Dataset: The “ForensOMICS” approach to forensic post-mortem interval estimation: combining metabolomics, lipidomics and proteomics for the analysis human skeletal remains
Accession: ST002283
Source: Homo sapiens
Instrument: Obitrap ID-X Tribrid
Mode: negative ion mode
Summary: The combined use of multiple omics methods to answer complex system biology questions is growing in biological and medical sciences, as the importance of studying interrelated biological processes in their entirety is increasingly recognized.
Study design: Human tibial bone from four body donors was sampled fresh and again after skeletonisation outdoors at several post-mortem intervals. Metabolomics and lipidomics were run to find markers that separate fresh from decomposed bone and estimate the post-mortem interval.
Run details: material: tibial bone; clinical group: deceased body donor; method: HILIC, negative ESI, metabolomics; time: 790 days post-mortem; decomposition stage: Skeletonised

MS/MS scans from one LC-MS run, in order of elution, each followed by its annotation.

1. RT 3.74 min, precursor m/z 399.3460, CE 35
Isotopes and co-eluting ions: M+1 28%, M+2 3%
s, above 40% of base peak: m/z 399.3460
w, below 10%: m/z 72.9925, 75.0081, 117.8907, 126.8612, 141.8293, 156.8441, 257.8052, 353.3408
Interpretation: Ion formula C24H47O4-; adduct and structure open. (p = 0.96).
Fragment ions: m/z 399.3460 precursor; m/z 353.3408 C23H45O2- (CH2O2 lost); m/z 75.0081 C2H3O3-; m/z 72.9925 C2HO3-

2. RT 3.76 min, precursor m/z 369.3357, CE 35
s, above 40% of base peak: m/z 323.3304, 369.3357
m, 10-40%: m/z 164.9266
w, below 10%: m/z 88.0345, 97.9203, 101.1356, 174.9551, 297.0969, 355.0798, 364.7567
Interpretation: Ion formula C23H45O3-; adduct and structure open. Likely class: Fatty Acyls. (p = 0.94).
Fragment ions: m/z 369.3357 precursor; m/z 323.3304 C22H43O- (CH2O2 lost)

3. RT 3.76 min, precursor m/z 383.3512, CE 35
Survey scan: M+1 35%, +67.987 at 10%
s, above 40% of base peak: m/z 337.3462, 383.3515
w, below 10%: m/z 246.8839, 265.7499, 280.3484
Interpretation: Ion formula C24H47O3-; adduct and structure open. Likely class: Fatty Acyls. (p = 0.90).
Fragment ions: m/z 383.3515 precursor; m/z 337.3462 C23H45O- (CH2O2 lost)

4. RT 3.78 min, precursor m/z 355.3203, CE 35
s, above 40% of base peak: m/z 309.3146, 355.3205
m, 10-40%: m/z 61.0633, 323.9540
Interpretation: Ion formula C22H43O3-; adduct and structure open. Likely class: Fatty Acyls. (p = 0.91).
Fragment ions: m/z 355.3205 precursor; m/z 309.3146 C21H41O- (CH2O2 lost)

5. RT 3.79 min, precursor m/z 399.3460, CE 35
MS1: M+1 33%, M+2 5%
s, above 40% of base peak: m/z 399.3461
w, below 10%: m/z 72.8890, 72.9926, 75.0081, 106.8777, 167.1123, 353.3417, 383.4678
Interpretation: Ion formula C24H47O4-; adduct and structure open. (p = 0.96).
Fragment ions: m/z 399.3461 precursor; m/z 353.3417 C23H45O2- (CH2O2 lost); m/z 75.0081 C2H3O3-; m/z 72.9926 C2HO3-

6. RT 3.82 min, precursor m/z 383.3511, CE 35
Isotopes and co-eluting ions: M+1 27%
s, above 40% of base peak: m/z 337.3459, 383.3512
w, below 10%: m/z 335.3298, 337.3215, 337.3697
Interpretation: Ion formula C24H47O3-; adduct and structure open. Likely class: Fatty Acyls. (p = 1.00).
Fragment ions: m/z 383.3512 precursor; m/z 337.3459 C23H45O- (CH2O2 lost); m/z 335.3298 C23H43O- (CH4O2 lost)

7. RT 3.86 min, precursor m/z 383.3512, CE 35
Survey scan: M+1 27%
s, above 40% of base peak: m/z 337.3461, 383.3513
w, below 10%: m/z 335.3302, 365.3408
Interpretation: Ion formula C24H47O3-; adduct and structure open. Likely class: Fatty Acyls. (p = 1.00).
Fragment ions: m/z 383.3513 precursor; m/z 337.3461 C23H45O- (CH2O2 lost); m/z 335.3302 C23H43O- (CH4O2 lost)

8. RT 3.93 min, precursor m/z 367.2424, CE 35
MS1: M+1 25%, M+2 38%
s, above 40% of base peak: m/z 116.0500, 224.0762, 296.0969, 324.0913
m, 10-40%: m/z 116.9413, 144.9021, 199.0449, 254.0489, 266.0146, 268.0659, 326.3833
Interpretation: Unassigned.
